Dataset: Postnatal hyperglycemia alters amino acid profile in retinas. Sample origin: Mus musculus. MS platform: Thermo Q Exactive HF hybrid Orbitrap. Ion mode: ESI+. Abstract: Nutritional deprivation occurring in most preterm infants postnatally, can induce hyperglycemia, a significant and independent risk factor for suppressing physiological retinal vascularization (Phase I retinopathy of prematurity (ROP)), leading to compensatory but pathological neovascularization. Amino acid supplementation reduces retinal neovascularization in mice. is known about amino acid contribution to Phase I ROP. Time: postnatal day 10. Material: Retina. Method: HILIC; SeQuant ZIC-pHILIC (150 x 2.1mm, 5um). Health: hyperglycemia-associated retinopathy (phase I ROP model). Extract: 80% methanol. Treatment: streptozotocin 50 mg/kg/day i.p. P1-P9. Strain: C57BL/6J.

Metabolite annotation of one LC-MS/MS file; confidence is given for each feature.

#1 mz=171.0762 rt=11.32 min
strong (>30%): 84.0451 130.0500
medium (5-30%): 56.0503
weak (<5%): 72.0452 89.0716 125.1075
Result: The ion is C7H11N2O3+.
Peaks:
130.0500 C5H8NO3+
84.0451 C4H6NO+
56.0503 C3H6N+

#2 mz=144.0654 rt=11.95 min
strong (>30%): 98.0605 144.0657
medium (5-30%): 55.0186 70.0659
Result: The ion is C6H10NO3+.
Peaks:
144.0657 C6H10NO3+ precursor
98.0605 C5H8NO+
70.0659 C4H8N+
55.0186 C3H3O+
Ranked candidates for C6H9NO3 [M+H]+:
O=C1CCCC(C(=O)O)N1 0.22
[(2R)-1-methyl-5-oxopyrrolidin-2-yl] formate, CN1C(=O)CCC1OC=O 0.06
not listed 0.72

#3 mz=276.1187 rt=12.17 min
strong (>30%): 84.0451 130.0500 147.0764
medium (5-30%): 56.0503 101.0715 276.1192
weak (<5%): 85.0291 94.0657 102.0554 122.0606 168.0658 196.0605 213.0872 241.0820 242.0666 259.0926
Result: The ion is C10H18N3O6+. Class: Carboxylic acids and derivatives.
Peaks:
276.1192 C10H18N3O6+ precursor
259.0926 C10H15N2O6+
213.0872 C9H13N2O4+
147.0764 C5H11N2O3+
130.0500 C5H8NO3+
101.0715 C4H9N2O+
84.0451 C4H6NO+
56.0503 C3H6N+

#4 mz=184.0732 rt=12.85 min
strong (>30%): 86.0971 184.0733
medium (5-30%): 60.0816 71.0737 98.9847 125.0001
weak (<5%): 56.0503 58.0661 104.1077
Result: The ion is C5H15NO4P+.
Peaks:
184.0733 C5H15NO4P+ precursor
125.0001 C2H6O4P+
104.1077 C5H14NO+
98.9847 H4O4P+
86.0971 C5H12N+
60.0816 C3H10N+

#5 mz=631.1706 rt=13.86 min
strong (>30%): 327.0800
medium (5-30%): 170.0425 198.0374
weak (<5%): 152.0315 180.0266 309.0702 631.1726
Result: The ion is C22H32N4NaO16+.
Peaks:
631.1726 C22H32N4NaO16+ precursor
198.0374 C6H9NNaO5+
170.0425 C5H9NNaO4+

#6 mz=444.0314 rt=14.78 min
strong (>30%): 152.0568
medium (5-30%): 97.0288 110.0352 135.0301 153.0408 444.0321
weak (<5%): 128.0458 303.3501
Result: Guanosine diphosphate, C10H15N5O11P2, [M+H]+, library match (level 2). SMILES Nc1nc2c(ncn2C2OC(COP(=O)(O)OP(=O)(O)O)C(O)C2O)c(=O)[nH]1.
Peaks:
444.0321 C10H16N5O11P2+ precursor
153.0408 C5H5N4O2+
152.0568 C5H6N5O+ protonated guanine
128.0458 C4H6N3O2+
110.0352 C4H4N3O+
97.0288 C5H5O2+

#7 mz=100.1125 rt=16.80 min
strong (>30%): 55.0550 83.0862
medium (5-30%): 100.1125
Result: The ion is C6H14N+.
Peaks:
100.1125 C6H14N+ precursor
83.0862 C6H11+
55.0550 C4H7+

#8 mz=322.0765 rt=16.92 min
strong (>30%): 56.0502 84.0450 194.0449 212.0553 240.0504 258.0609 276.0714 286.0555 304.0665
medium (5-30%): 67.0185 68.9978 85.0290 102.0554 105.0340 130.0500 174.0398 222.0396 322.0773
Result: The ion is C11H16NO10+. Class: Carboxylic acids and derivatives.
Peaks:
322.0773 C11H16NO10+ precursor
304.0665 C11H14NO9+
286.0555 C11H12NO8+
276.0714 C10H14NO8+
258.0609 C10H12NO7+
240.0504 C10H10NO6+
222.0396 C10H8NO5+
212.0553 C9H10NO5+
194.0449 C9H8NO4+
174.0398 C6H8NO5+
130.0500 C5H8NO3+
105.0340 C7H5O+
102.0554 C4H8NO2+
85.0290 C4H5O2+
84.0450 C4H6NO+
68.9978 C3HO2+
67.0185 C4H3O+
56.0502 C3H6N+

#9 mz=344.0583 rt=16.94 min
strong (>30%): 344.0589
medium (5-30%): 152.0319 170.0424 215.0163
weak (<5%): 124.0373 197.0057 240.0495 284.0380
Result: The ion is C11H15NNaO10+. Class: Carboxylic acids and derivatives.
Peaks:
344.0589 C11H15NNaO10+ precursor
284.0380 C9H11NNaO8+
215.0163 C6H8NaO7+
197.0057 C6H6NaO6+
170.0424 C5H9NNaO4+
152.0319 C5H7NNaO3+
124.0373 C4H7NNaO2+

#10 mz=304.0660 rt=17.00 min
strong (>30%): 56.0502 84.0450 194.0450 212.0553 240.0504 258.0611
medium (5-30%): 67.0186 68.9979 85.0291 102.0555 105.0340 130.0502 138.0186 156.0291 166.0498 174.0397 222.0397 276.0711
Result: The ion is C11H14NO9+. Class: Carboxylic acids and derivatives.
Peaks:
276.0711 C10H14NO8+
258.0611 C10H12NO7+
240.0504 C10H10NO6+
222.0397 C10H8NO5+
212.0553 C9H10NO5+
194.0450 C9H8NO4+
174.0397 C6H8NO5+
166.0498 C8H8NO3+
156.0291 C6H6NO4+
138.0186 C6H4NO3+
130.0502 C5H8NO3+
105.0340 C7H5O+
102.0555 C4H8NO2+
85.0291 C4H5O2+
84.0450 C4H6NO+
68.9979 C3HO2+
67.0186 C4H3O+
56.0502 C3H6N+

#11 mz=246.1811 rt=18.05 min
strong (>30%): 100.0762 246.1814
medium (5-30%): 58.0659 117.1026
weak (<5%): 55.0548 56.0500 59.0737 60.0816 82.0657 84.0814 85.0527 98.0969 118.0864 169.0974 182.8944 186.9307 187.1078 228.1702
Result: The ion is C11H24N3O3+. Class: Carboxylic acids and derivatives.
Peaks:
246.1814 C11H24N3O3+ precursor
228.1702 C11H22N3O2+
118.0864 C5H12NO2+
117.1026 C5H13N2O+
100.0762 C5H10NO+
84.0814 C5H10N+
82.0657 C5H8N+
60.0816 C3H10N+
58.0659 C3H8N+
Ranked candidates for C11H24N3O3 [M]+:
C[N+](C)(C)CC(=O)NCCCCC(N)C(=O)O 0.22
C[N+](C)(C)CC(=O)NC(CCCCN)C(=O)O (in silico) 0.12
not listed 0.66

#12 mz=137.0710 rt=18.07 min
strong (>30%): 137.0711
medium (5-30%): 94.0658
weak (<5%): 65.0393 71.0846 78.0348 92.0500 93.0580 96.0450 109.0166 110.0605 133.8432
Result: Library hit: 1-Methylnicotinamide; C7H9N2O; [M]+; C[n+]1cccc(C(N)=O)c1.
Peaks:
137.0711 C7H9N2O+ precursor
110.0605 C6H8NO+
96.0450 C5H6NO+
94.0658 C6H8N+
92.0500 C6H6N+
78.0348 C5H4N+
65.0393 C5H5+

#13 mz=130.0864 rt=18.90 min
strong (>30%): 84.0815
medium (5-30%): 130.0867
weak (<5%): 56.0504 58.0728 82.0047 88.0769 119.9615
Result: The ion is C6H12NO2+.
Peaks:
130.0867 C6H12NO2+ precursor
84.0815 C5H10N+
